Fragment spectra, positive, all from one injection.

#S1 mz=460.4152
m/z 95.085 33 "C7H11+", 109.101 72 "C8H13+", 121.101 47, 123.118 49, 133.101 45 "C10H13+", 135.117 44, 137.132 39, 147.116 29 "C11H15+", 149.132 54, 161.132 29 "C12H17+", 163.146 41, 165.091 51 "C10H13O2+", 177.164 71, 189.163 29, 191.178 48, 203.178 60, 217.193 36 "C16H25+", 407.366 54 "C30H47+ loss of 2 H2O + NH3", 423.361 39, 425.374 100 "C30H49O+ loss of H2O + NH3", 441.361 47, 443.386 31 "C30H51O2+ loss of NH3"
Assignment: Ion C30H54NO2+, likely [M+NH4]+ of C30H50O2; structure open. Retention 11.2 min.

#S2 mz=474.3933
m/z 135.117 6, 147.116 8 "C11H15+", 189.164 20, 191.180 22, 203.180 10, 205.195 8 "C15H25+", 217.194 18 "C16H25+", 231.175 10 "C16H23O+", 233.188 9 "C16H25O+", 317.283 9 "C22H37O+", 421.346 24 "C30H45O+ loss of 2 H2O + NH3", 422.353 8, 423.355 6, 437.342 9, 439.357 100 "C30H47O2+ loss of H2O + NH3", 440.360 30, 441.373 14, 455.347 15, 456.364 9, 457.364 34 "C30H49O3+ loss of NH3", 458.368 10, 474.390 9 "C30H52NO3+ (precursor)"
Assignment: Ion C30H52NO3+, likely [M+NH4]+ of C30H48O3; structure open. Retention 11.2 min.

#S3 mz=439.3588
m/z 107.087 12 "C8H11+", 109.099 8 "C8H13+", 119.087 8 "C9H11+", 121.102 12, 123.117 8, 133.100 11 "C10H13+", 135.117 15, 149.133 9, 163.148 10, 165.090 10 "C10H13O2+", 175.150 18 "C13H19+", 187.147 16 "C14H19+", 189.163 10, 205.157 19 "C14H21O+", 215.177 10 "C16H23+", 217.195 9 "C16H25+", 219.173 11 "C15H23O+", 381.304 8, 421.347 27 "C30H45O+ loss of H2O", 423.356 13, 437.346 12, 439.358 100 "C30H47O2+ (precursor)"
Assignment: Ion formula C30H47O2+; adduct and structure open. Retention 11.2 min.

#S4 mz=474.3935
m/z 95.085 8 "C7H11+", 123.117 7, 147.119 10, 175.146 6, 189.164 23, 191.181 25, 203.179 18, 205.194 9 "C15H25+", 217.196 11 "C16H25+", 231.175 11 "C16H23O+", 273.258 7 "C20H33+", 317.283 11 "C22H37O+", 421.345 20 "C30H45O+ loss of 2 H2O + NH3", 422.349 8, 439.355 100 "C30H47O2+ loss of H2O + NH3", 440.359 28, 441.372 15, 455.350 15, 456.357 9, 457.367 32 "C30H49O3+ loss of NH3", 458.371 11, 474.390 10 "C30H52NO3+ (precursor)"
Assignment: Ion C30H52NO3+, likely [M+NH4]+ of C30H48O3; structure open. Retention 11.2 min.

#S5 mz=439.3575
m/z 109.102 9 "C8H13+", 121.101 7, 135.117 15, 149.132 9, 161.131 9 "C12H17+", 163.150 10, 175.146 10 "C13H19+", 177.166 11, 187.147 27 "C14H19+", 189.164 11, 191.179 11, 201.164 11 "C15H21+", 203.179 12, 205.158 19 "C14H21O+", 215.179 12 "C16H23+", 219.173 22 "C15H23O+", 381.309 16, 421.345 30 "C30H45O+ loss of H2O", 422.342 8, 423.360 21, 437.339 13, 439.356 100 "C30H47O2+ (precursor)"
Assignment: Ion formula C30H47O2+; adduct and structure open. Retention 11.3 min.

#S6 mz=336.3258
m/z 83.086 29 "C6H11+", 95.085 21 "C7H11+", 97.101 19 "C7H13+", 109.101 30 "C8H13+", 111.116 12 "C8H15+", 121.100 13, 135.117 12, 137.130 12, 142.123 12 "C8H16NO+", 147.116 11 "C11H15+", 151.147 9 "C11H19+", 161.129 9, 165.124 9, 205.191 9, 212.202 10 "C13H26NO+", 238.214 9 "C15H28NO+ loss of C7H14", 240.237 11, 254.244 9, 301.290 31 "C22H37+ loss of H2O + NH3", 319.298 100 "C22H39O+ loss of NH3", 320.303 17, 336.326 59 "C22H42NO+ (precursor)"
Assignment: Ion formula C22H42NO+; adduct and structure open. Retention 11.3 min.

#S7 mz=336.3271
m/z 95.086 11 "C7H11+", 97.102 21 "C7H13+", 100.077 11 "C5H10NO+", 107.086 8 "C8H11+", 107.102 9, 109.103 16 "C8H13+", 114.097 7, 123.117 10, 137.137 8, 147.116 9 "C11H15+", 149.133 10, 151.149 8 "C11H19+", 156.136 10 "C9H18NO+", 161.132 11 "C12H17+", 165.163 7 "C12H21+", 235.242 7 "C17H31+", 254.253 8, 301.292 26 "C22H37+ loss of H2O + NH3", 302.297 8, 319.300 100 "C22H39O+ loss of NH3", 320.304 22, 336.327 65 "C22H42NO+ (precursor)"
Assignment: Best ion formula, uncertain: C22H42NO+. Retention 11.3 min.

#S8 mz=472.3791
m/z 147.119 5 "C11H15+", 149.131 6, 189.164 59, 190.167 7, 191.178 13, 203.143 8 "C14H19O+", 203.179 10, 205.196 19 "C15H25+", 215.145 6 "C15H19O+", 217.196 7 "C16H25+", 229.160 25 "C16H21O+", 233.190 11 "C16H25O+", 273.184 10 "C18H25O2+", 419.331 31 "C30H43O+ loss of 2 H2O + NH3", 420.334 13, 437.341 78 "C30H45O2+ loss of H2O + NH3", 438.345 27, 439.348 6, 455.352 100 "C30H47O3+ loss of NH3", 456.354 36, 457.367 13, 472.379 12 "C30H50NO3+ (precursor)"
Assignment: Ion C30H50NO3+, likely [M+NH4]+ of C30H46O3; structure open. Retention 11.4 min.

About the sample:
Organism or sample type: Euphorbia platyclada
MS platform: Maxis II q-TOF
Preparation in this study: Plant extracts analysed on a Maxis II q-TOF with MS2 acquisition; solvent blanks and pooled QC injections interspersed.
Material: stem
Data set: Various plant parts
Repository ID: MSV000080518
